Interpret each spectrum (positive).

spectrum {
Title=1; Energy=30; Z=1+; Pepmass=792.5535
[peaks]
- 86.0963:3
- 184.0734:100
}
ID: Ion formula probably C45H79NO8P+. Retention 8.5 min.
Peak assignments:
- 184.0734 C5H15NO4P+

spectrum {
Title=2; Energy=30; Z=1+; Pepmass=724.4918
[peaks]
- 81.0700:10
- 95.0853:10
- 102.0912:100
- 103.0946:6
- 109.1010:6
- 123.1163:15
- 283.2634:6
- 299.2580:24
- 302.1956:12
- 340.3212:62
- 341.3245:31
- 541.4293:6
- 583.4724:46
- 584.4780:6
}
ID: Likely formula C40H70NO8P ([M+H]+, ion C40H71NO8P+). Class: Glycerophospholipids. Retention 8.6 min.
Peak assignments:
- 81.0700 C6H9+
- 95.0853 C7H11+
- 102.0912 C5H12NO+
- 109.1010 C8H13+
- 123.1163 C9H15+
- 283.2634 C18H35O2+
- 299.2580 C18H35O3+
- 302.1956 C15H28NO5+
- 340.3212 C21H42NO2+
- 583.4724 C38H63O4+

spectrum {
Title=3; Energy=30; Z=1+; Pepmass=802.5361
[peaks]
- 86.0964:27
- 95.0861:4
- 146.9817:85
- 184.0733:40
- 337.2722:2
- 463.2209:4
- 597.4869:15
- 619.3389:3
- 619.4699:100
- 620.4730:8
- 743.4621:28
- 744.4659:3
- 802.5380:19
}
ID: Likely formula C44H78NO8P ([M+Na]+, ion C44H78NNaO8P+). Class: Glycerophospholipids. Retention 8.6 min.
Peak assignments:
- 86.0964 C5H12N+
- 146.9817 C2H5NaO4P+
- 463.2209 C23H37NaO6P+
- 597.4869 C39H65O4+
- 743.4621 C41H69NaO8P+ (loss of C3H9N)
- 802.5380 C44H78NNaO8P+ precursor

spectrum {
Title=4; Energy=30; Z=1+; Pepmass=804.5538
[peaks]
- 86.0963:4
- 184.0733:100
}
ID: Lipid PC 38:7 (C46H78NO8P, [M+H]+); chains and positions are not fixed. Retention 8.4 min.
Peak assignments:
- 184.0733 C5H15NO4P+

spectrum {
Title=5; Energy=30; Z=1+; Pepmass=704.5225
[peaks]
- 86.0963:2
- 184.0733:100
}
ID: Lipid PC 30:1 (C38H74NO8P, [M+H]+); chains and positions are not fixed. Retention 8.6 min.
Peak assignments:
- 184.0733 C5H15NO4P+

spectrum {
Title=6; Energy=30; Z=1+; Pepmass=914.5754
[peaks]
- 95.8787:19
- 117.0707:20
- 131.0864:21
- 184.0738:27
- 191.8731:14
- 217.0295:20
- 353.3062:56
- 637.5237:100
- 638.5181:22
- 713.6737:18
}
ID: Composition C48H85NO13P+; not identified further. Class: Glycerophospholipids. Retention 8.6 min.
Peak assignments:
- 117.0707 C9H9+
- 184.0738 C5H15NO4P+
- 353.3062 C25H39N+•
- 637.5237 C35H73O9+
- 638.5181 C34H72NO9+

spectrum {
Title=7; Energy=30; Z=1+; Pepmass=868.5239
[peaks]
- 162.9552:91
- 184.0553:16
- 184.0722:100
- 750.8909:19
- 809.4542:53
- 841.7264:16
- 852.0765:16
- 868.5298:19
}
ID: Unknown. Retention 8.4 min.

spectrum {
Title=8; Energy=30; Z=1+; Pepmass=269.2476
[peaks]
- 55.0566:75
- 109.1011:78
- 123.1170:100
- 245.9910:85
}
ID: Composition C17H33O2+; not identified further. Retention 8.5 min.
Ranked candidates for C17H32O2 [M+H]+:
- CC1CC(CC2CC(C)C(O)C(C)C2)CC(C)C1O 17%
- CC1(O)CCC(C(C)(C)C2CCC(C)(O)CC2)CC1 11%
- CC1CC(C)(C)CC2(C1)OCC(C)(C)C(C(C)C)O2 7%
- 2,6-dimethyl-9,9-di(propan-2-yloxy)nona-2,6-diene, CC(C)=CCCC(C)=CCC(OC(C)C)OC(C)C 6%
- other 59%
Peak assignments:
- 109.1011 C8H13+
- 123.1170 C9H15+

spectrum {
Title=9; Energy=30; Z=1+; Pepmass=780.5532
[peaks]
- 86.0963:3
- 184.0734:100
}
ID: Likely formula C44H78NO8P ([M+H]+, ion C44H79NO8P+). Class: Glycerophospholipids. Retention 8.4 min.
Peak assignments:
- 184.0734 C5H15NO4P+

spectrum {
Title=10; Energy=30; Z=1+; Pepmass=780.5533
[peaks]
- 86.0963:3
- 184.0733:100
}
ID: Likely formula C44H78NO8P ([M+H]+, ion C44H79NO8P+). Class: Glycerophospholipids. Retention 8.6 min.
Peak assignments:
- 184.0733 C5H15NO4P+

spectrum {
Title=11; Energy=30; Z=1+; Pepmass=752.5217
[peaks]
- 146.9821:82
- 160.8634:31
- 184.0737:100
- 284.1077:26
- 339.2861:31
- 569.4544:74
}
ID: Composition C40H76NNaO8P+; not identified further. Class: Glycerophospholipids. Retention 8.6 min.
Peak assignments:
- 146.9821 C2H5NaO4P+
- 339.2861 C19H40NaO3+

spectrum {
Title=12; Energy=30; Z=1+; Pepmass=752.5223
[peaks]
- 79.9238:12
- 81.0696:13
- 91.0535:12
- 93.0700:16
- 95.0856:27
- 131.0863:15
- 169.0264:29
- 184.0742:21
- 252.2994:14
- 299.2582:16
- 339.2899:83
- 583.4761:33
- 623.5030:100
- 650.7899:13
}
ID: Composition C42H75NO8P+; not identified further. Class: Glycerophospholipids. Retention 8.5 min.
Peak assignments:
- 81.0696 C6H9+
- 91.0535 C7H7+
- 93.0700 C7H9+
- 95.0856 C7H11+
- 169.0264 C4H10O5P+
- 299.2582 C18H35O3+
- 623.5030 C41H67O4+

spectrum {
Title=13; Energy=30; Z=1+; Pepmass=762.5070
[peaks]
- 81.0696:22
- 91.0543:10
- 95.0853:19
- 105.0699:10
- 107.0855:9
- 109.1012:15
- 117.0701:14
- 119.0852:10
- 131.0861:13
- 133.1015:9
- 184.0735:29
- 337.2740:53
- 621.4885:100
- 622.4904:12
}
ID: Composition C43H73NO8P+; not identified further. Class: Glycerophospholipids. Retention 8.5 min.
Peak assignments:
- 81.0696 C6H9+
- 91.0543 C7H7+
- 95.0853 C7H11+
- 105.0699 C8H9+
- 107.0855 C8H11+
- 109.1012 C8H13+
- 117.0701 C9H9+
- 119.0852 C9H11+
- 131.0861 C10H11+
- 133.1015 C10H13+
- 184.0735 C5H15NO4P+
- 337.2740 C21H37O3+
- 621.4885 C41H65O4+

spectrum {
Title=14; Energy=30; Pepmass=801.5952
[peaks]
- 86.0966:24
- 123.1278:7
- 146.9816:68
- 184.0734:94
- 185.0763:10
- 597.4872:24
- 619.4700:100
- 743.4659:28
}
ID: No confident match or formula. Retention 8.5 min.

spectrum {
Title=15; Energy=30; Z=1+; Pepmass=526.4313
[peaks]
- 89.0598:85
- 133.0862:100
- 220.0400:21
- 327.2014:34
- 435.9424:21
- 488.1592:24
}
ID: Likely formula C27H56O8 ([M+NH4]+, ion C27H60NO8+). Class: Organooxygen compounds. Retention 8.4 min.
Ranked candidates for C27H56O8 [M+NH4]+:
- CCCCCCCCCCCCCOCCOCCOCCOCCOCCOCCOCCO 30%
- CC(C)CCCCCCCCCCOCCOCCOCCOCCOCCOCCOCCO 7%
- CCCCCCCCCCCC(C)OCCOCCOCCOCCOCCOCCOCCO (in silico) 4%
- other 59%
Peak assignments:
- 327.2014 C14H31O8+

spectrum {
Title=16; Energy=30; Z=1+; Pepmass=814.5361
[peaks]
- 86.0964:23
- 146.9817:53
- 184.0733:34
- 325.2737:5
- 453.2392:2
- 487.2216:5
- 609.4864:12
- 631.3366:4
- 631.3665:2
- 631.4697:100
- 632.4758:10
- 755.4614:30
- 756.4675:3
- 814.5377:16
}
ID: Likely formula C45H78NO8P ([M+Na]+, ion C45H78NNaO8P+). Class: Glycerophospholipids. Retention 8.6 min.
Peak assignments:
- 86.0964 C5H12N+
- 146.9817 C2H5NaO4P+
- 325.2737 C20H37O3+
- 487.2216 C25H37NaO6P+
- 609.4864 C40H65O4+
- 755.4614 C42H69NaO8P+ (loss of C3H9N)
- 814.5377 C45H78NNaO8P+ precursor

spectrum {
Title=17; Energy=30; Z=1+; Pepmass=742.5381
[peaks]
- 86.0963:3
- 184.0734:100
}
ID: Likely formula C41H76NO8P ([M+H]+, ion C41H77NO8P+). Class: Glycerophospholipids. Retention 8.5 min.
Peak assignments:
- 184.0734 C5H15NO4P+

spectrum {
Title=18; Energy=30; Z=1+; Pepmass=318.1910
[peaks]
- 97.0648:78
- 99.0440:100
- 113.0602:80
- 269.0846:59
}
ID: Composition C15H28NO6+; not identified further. Retention 8.5 min.
Peak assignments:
- 97.0648 C6H9O+
- 99.0440 C5H7O2+
- 113.0602 C6H9O2+

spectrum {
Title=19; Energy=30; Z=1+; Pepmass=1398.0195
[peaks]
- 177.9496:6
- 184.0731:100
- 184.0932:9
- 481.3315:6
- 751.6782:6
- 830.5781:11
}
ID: Not annotated. Retention 8.6 min.

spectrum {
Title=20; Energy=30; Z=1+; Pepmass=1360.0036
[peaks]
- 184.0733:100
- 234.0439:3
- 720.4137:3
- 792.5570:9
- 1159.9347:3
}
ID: Unassigned. Retention 8.6 min.

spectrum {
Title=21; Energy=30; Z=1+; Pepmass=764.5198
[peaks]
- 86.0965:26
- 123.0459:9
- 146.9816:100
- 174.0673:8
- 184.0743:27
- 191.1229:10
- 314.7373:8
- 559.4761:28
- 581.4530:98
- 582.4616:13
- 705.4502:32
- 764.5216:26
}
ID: Likely formula C41H76NO8P ([M+Na]+, ion C41H76NNaO8P+). Class: Glycerophospholipids. Retention 8.4 min.
Peak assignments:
- 86.0965 C5H12N+
- 146.9816 C2H5NaO4P+
- 582.4616 C32H66NNaO4P+
- 764.5216 C41H76NNaO8P+ precursor

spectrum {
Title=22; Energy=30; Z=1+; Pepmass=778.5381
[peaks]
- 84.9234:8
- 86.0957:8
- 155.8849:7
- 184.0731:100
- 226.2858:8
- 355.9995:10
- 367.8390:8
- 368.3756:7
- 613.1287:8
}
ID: Fragments are those of a phosphatidylcholine. Mass fits PC 36:6, C44H76NO8P, as [M+H]+. Retention 8.5 min.
Peak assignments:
- 86.0957 C5H12N+
- 184.0731 C5H15NO4P+

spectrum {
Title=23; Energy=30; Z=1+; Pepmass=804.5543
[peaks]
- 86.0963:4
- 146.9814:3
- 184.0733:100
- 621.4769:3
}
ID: Lipid PC 38:7 (C46H78NO8P, [M+H]+); chains and positions are not fixed. Retention 8.5 min.
Peak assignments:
- 86.0963 C5H12N+
- 184.0733 C5H15NO4P+

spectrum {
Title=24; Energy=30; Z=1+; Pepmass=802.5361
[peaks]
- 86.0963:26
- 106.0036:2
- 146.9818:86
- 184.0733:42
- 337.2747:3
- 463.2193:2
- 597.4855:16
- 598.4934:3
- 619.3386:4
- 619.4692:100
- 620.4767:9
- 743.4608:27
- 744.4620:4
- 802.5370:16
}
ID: Likely formula C44H78NO8P ([M+Na]+, ion C44H78NNaO8P+). Class: Glycerophospholipids. Retention 8.5 min.
Peak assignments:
- 86.0963 C5H12N+
- 146.9818 C2H5NaO4P+
- 620.4767 C35H68NNaO4P+
- 743.4608 C41H69NaO8P+ (loss of C3H9N)
- 802.5370 C44H78NNaO8P+ precursor

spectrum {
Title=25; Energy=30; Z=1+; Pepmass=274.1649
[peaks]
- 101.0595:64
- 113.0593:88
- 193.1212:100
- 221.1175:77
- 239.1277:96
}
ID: Likely formula C13H20O5 ([M+NH4]+, ion C13H24NO5+). Retention 8.6 min.
Peak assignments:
- 101.0595 C5H9O2+
- 113.0593 C6H9O2+
- 193.1212 C12H17O2+ (loss of CH7NO3)
- 221.1175 C13H17O3+ (loss of 2 H2O + NH3)
- 239.1277 C13H19O4+ (loss of H2O + NH3)

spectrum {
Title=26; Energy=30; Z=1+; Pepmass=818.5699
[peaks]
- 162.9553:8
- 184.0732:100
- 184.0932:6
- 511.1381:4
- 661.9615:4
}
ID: Ion formula probably C47H81NO8P+. Class: Glycerophospholipids. Retention 8.6 min.
Peak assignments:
- 184.0732 C5H15NO4P+

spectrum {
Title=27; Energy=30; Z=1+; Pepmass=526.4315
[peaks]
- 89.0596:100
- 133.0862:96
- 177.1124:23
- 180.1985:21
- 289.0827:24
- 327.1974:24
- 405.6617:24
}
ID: Likely formula C27H56O8 ([M+NH4]+, ion C27H60NO8+). Class: Organooxygen compounds. Retention 8.6 min.
Ranked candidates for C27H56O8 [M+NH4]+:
- CCCCCCCCCCCCCOCCOCCOCCOCCOCCOCCOCCO 19%
- CCCCCCCCCCCC(C)OCCOCCOCCOCCOCCOCCOCCO (in silico) 10%
- other 71%

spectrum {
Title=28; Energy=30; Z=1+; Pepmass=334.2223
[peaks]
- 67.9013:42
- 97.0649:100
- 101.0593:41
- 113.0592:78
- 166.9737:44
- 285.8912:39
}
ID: Composition C16H32NO6+; not identified further. Retention 8.6 min.
Peak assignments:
- 97.0649 C6H9O+
- 101.0593 C5H9O2+
- 113.0592 C6H9O2+

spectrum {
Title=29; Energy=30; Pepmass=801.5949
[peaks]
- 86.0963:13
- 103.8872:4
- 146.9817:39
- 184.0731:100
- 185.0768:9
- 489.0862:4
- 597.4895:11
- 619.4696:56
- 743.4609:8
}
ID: Unassigned. Retention 8.6 min.

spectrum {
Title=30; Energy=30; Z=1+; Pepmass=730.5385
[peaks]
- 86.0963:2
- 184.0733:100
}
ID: Composition C40H77NO8P+; not identified further. Class: Glycerophospholipids. Retention 8.6 min.
Peak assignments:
- 184.0733 C5H15NO4P+

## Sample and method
Species: Caenorhabditis elegans
MS platform: Thermo Orbitrap ID-X Tribrid
Genotype: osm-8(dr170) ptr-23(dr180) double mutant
Material: whole worms (day 1 adults)
Time: day 1 adult
Method: positive mode lipidomics, C18
Medium: NGM plates with OP50, 51 mM NaCl
This injection: sample source: C.Elegans tissue
Study: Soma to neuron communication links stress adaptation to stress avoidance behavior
